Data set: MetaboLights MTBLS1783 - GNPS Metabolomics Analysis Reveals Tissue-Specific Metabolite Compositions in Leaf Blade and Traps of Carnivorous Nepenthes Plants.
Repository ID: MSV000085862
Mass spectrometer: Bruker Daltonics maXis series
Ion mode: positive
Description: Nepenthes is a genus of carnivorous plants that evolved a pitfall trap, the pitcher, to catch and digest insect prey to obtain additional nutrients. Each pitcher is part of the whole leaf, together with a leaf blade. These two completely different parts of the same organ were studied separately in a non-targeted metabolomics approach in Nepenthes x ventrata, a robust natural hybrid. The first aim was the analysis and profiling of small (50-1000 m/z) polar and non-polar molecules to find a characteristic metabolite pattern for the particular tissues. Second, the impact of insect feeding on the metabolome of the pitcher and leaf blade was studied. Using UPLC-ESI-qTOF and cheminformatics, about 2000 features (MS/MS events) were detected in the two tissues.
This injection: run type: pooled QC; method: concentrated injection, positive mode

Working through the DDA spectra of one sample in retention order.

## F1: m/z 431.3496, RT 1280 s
81.0707 8
95.0858 9 C7H11+
151.0757 100 C9H11O2+
152.0776 13
165.0887 14
177.0925 29
191.1062 27 C12H15O2+
205.1199 12
217.1262 8
431.3495 15 precursor
Ion formula C28H47O3+; adduct and structure open. Class: Prenol lipids.

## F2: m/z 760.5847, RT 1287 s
71.0738 4
86.0948 5
98.9836 5 H4O4P+
184.0738 100 C5H15NO4P+
185.0770 5
760.5898 13 precursor
[M+H]+ of PC 34:1, C42H82NO8P (rule-based lipid annotation).

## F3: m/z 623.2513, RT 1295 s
499.2227 23
517.2177 34
518.2258 20
536.2568 16
545.2177 22
563.2343 18
573.2151 27 C30H31FN6O3P+ (CH6O2 lost)
577.2477 23 C30H35FN6O3P+ (CH2O2 lost)
605.2440 19 C31H35FN6O4P+ (H2O lost)
623.2538 100 precursor
Level 4: C31H36FN6O5P | [M+H]+.
